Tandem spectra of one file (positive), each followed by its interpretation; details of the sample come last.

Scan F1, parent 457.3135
pic 123.0417 / 177 "C5H8NaO2+", pic 123.0804 / 55 "C8H11O+", pic 137.0574 / 145 "C6H10NaO2+", pic 197.0785 / 76 "C8H14NaO4+", pic 275.1105 / 1053 "C10H20NaO7+", pic 276.1140 / 70, pic 399.3084 / 115 "C21H44NaO5+ loss of C2H2O2", pic 457.3140 / 10000 "C23H46NaO7+ (precursor)"
Result: Ion C23H46NaO7+, likely [M+Na]+ of C23H46O7; structure open. Likely class: Carboxylic acids and derivatives. Estimated probability 0.95. Retention 483 s.
Candidates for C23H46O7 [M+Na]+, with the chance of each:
  12% CCCCCCCCCCCCCOCCOCCOCCOCCOCC(=O)O
  88% none of these

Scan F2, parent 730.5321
pic 103.0391 / 10000 "C4H7O3+", pic 103.0756 / 323, pic 104.0424 / 260, pic 121.0863 / 306, pic 123.0417 / 406, pic 123.0806 / 428 "C8H11O+", pic 131.0705 / 1417 "C6H11O3+", pic 133.0860 / 7437 "C6H13O3+", pic 134.0896 / 213, pic 147.0653 / 1394 "C6H11O4+", pic 163.0965 / 413 "C7H15O4+", pic 175.0966 / 869 "C8H15O4+", pic 177.1123 / 1853 "C8H17O4+", pic 191.0915 / 427 "C8H15O5+", pic 207.1228 / 415 "C9H19O5+", pic 221.1386 / 222, pic 235.1183 / 676 "C10H19O6+", pic 517.2856 / 232, pic 589.5214 / 417
Result: Ion C36H76NO13+, likely [M+NH4]+ of C36H72O13; structure open. Likely class: Carboxylic acids and derivatives. Estimated probability 0.96. Retention 489 s.
Candidates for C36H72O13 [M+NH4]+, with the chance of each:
  34% CCCCCCCCCCCCCCOCCOCCOCCOCCOCCOCCOCCOCCOCCOCCOCC(=O)O
  16% CCCCCCCCCCOCCOCCOCCOCCOCCOCCOCCOCCOCCOCCOCC(=O)OC(C)(C)C
  3% CCCCCCCCCCCCCCOC(=O)COCCOCCOCCOCCOCCOCCOCCOCCOCCOCCO (in silico)
  47% none of these

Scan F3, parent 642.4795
pic 103.0391 / 10000 "C4H7O3+", pic 103.0756 / 380, pic 109.1014 / 695 "C8H13+", pic 113.0597 / 683 "C6H9O2+", pic 123.0417 / 1227, pic 123.0805 / 1157 "C8H11O+", pic 123.1167 / 453 "C9H15+", pic 131.0704 / 1809 "C6H11O3+", pic 133.0860 / 7979 "C6H13O3+", pic 137.0574 / 1221, pic 147.0600 / 359, pic 147.0649 / 1930 "C6H11O4+", pic 163.0729 / 426, pic 163.0971 / 457 "C7H15O4+", pic 175.0964 / 1038 "C8H15O4+", pic 177.1123 / 2374 "C8H17O4+", pic 181.0836 / 1141, pic 193.0841 / 544, pic 195.0989 / 423, pic 197.0787 / 811, pic 207.1227 / 728 "C9H19O5+", pic 211.0948 / 363, pic 223.0946 / 630, pic 235.1173 / 913 "C10H19O6+", pic 251.1265 / 406, pic 253.1056 / 610, pic 255.1207 / 572, pic 269.1359 / 447, pic 295.1761 / 384, pic 325.1633 / 536, pic 339.1408 / 432, pic 383.2278 / 381, pic 429.2329 / 795 "C18H37O11+", pic 476.1994 / 423, pic 582.4177 / 410, pic 620.8907 / 475
Result: Ion C32H68NO11+, likely [M+NH4]+ of C32H64O11; structure open. Likely class: Carboxylic acids and derivatives. Estimated probability 0.91. Retention 492 s.
Candidates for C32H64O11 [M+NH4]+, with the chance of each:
  7% CCCCCCCCCCCCCCOCCOCCOCCOCCOCCOCCOCCOCCOCC(=O)O
  5% CCCCCCCCCCOCCOCCOCCOCCOCCOCCOCCOCCOCC(=O)OC(C)(C)C
  88% none of these

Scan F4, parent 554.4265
pic 103.0391 / 10000 "C4H7O3+", pic 103.0754 / 339, pic 104.0425 / 371, pic 109.1013 / 323, pic 119.0704 / 389, pic 121.0860 / 736 "C5H13O3+", pic 123.0416 / 1161, pic 123.0805 / 649 "C8H11O+", pic 131.0703 / 1974 "C6H11O3+", pic 133.0860 / 7866 "C6H13O3+", pic 137.0575 / 602, pic 147.0654 / 2047 "C6H11O4+", pic 163.0968 / 456 "C7H15O4+", pic 175.0965 / 1146 "C8H15O4+", pic 177.1124 / 1436 "C8H17O4+", pic 181.0837 / 569, pic 191.0915 / 674 "C8H15O5+", pic 195.0992 / 360, pic 197.0784 / 285, pic 207.1229 / 1675 "C9H19O5+", pic 209.0785 / 373, pic 209.1383 / 395, pic 211.0938 / 262, pic 219.1229 / 545 "C10H19O5+", pic 221.1386 / 518 "C10H21O5+", pic 223.0945 / 336, pic 235.1177 / 1121 "C10H19O6+", pic 237.1100 / 439, pic 239.1491 / 337, pic 253.1292 / 273, pic 283.1758 / 265, pic 293.1357 / 266, pic 295.1750 / 1010 "C13H27O7+", pic 313.1858 / 299, pic 323.1710 / 414, pic 341.1810 / 1996 "C14H29O9+"
Result: Ion C28H60NO9+, likely [M+NH4]+ of C28H56O9; structure open. Estimated probability 0.96. Retention 494 s.

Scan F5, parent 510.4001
pic 101.0598 / 674 "C5H9O2+", pic 103.0390 / 10000 "C4H7O3+", pic 109.0650 / 748 "C7H9O+", pic 109.1013 / 906 "C8H13+", pic 111.0804 / 690 "C7H11O+", pic 113.0598 / 1199 "C6H9O2+", pic 115.0755 / 717 "C6H11O2+", pic 123.0418 / 2162, pic 123.0804 / 1650 "C8H11O+", pic 123.1168 / 665 "C9H15+", pic 131.0704 / 2059 "C6H11O3+", pic 133.0860 / 5312 "C6H13O3+", pic 137.0573 / 585, pic 147.0651 / 1185 "C6H11O4+", pic 163.0965 / 677 "C7H15O4+", pic 165.1125 / 613 "C7H17O4+", pic 175.0966 / 1912 "C8H15O4+", pic 177.1121 / 2939 "C8H17O4+", pic 191.0915 / 1041 "C8H15O5+", pic 193.0837 / 1230, pic 195.1228 / 572 "C8H19O5+", pic 207.1231 / 814 "C9H19O5+", pic 209.0786 / 1332, pic 237.1102 / 567, pic 251.1486 / 2050 "C11H23O6+", pic 267.1203 / 603, pic 269.1600 / 1361 "C11H25O7+", pic 279.1442 / 1096 "C12H23O7+", pic 283.1756 / 629 "C12H27O7+", pic 297.1546 / 3975 "C12H25O8+", pic 307.1526 / 514, pic 323.1461 / 699, pic 330.2904 / 539, pic 339.1414 / 538, pic 381.1891 / 728, pic 429.3736 / 528
Result: Ion C26H56NO8+, likely [M+NH4]+ of C26H52O8; structure open. Estimated probability 0.91. Retention 495 s.
Candidates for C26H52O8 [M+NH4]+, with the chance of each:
  22% CCCCCCCCCCCCCCOCCOCCOCCOCCOCCOCC(=O)O
  78% none of these

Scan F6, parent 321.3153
pic 107.0856 / 674 "C8H11+", pic 109.1013 / 2433 "C8H13+", pic 111.0806 / 509 "C7H11O+", pic 111.1168 / 1670 "C8H15+", pic 113.0597 / 349, pic 121.1013 / 1212 "C9H13+", pic 123.1168 / 1459 "C9H15+", pic 125.1325 / 720 "C9H17+", pic 135.1171 / 1796 "C10H15+", pic 137.1329 / 532 "C10H17+", pic 149.1328 / 693 "C11H17+", pic 163.1482 / 579 "C12H19+", pic 163.8693 / 364, pic 191.0681 / 937, pic 233.1516 / 493, pic 236.8720 / 388, pic 280.1233 / 1078, pic 281.0994 / 1655, pic 281.1358 / 1432, pic 303.3052 / 3423 "C22H39+ loss of H2O", pic 304.3075 / 668, pic 321.3154 / 10000 "C22H41O+ (precursor)"
Result: Composition C22H41O+; not identified further. Estimated probability 0.99. Retention 534 s.

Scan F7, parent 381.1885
pic 121.0625 / 359 "C6H10NaO+", pic 123.0417 / 1997 "C5H8NaO2+", pic 131.8525 / 248, pic 137.0574 / 831 "C6H10NaO2+", pic 148.9805 / 286, pic 163.0731 / 450 "C8H12NaO2+", pic 165.0523 / 303 "C7H10NaO3+", pic 177.0889 / 587 "C9H14NaO2+", pic 179.0679 / 521 "C8H12NaO3+", pic 179.1045 / 1198 "C9H16NaO2+", pic 181.0837 / 592 "C8H14NaO3+", pic 191.0686 / 352 "C9H12NaO3+", pic 193.0840 / 2476 "C9H14NaO3+", pic 193.1199 / 322 "C10H18NaO2+", pic 195.0992 / 1190 "C9H16NaO3+", pic 209.0787 / 4700 "C9H14NaO4+", pic 223.0946 / 967 "C10H16NaO4+", pic 233.1516 / 450 "C13H22NaO2+", pic 234.1443 / 279, pic 237.1099 / 776 "C11H18NaO4+", pic 239.0894 / 415 "C10H16NaO5+", pic 249.1099 / 533 "C12H18NaO4+", pic 251.0893 / 694 "C11H16NaO5+", pic 251.1257 / 931 "C12H20NaO4+", pic 263.1257 / 280 "C13H20NaO4+", pic 267.1204 / 1486 "C12H20NaO5+", pic 293.1366 / 409 "C14H22NaO5+ loss of C4H8O2", pic 293.1728 / 297 "C15H26NaO4+ loss of C3H4O3", pic 295.1520 / 356 "C14H24NaO5+ loss of C4H6O2", pic 307.1536 / 570 "C17H23O5+ loss of CH7NaO2", pic 321.1678 / 817 "C16H26NaO5+ loss of C2H4O2", pic 323.1476 / 707 "C15H24NaO6+ loss of C3H6O", pic 339.1415 / 686 "C15H24NaO7+ loss of C3H6", pic 340.3565 / 494, pic 341.1571 / 1713 "C15H26NaO7+ loss of C3H4", pic 381.1887 / 10000 "C18H30NaO7+ (precursor)"
Result: Ion C18H30NaO7+, likely [M+Na]+ of C18H30O7; structure open. Estimated probability 0.93. Retention 588 s.

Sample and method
Organism or sample type: Lysinibacillus sp. BK089
Instrument: Q Exactive
This injection: extract: methanol-water (1:1); strain: Lysinibacillus sp. BK089; medium: R2A; material: culture supernatant; method: C18 reverse phase, positive mode, Q Exactive
Study: Populus trees 153 microbial isolates
Repository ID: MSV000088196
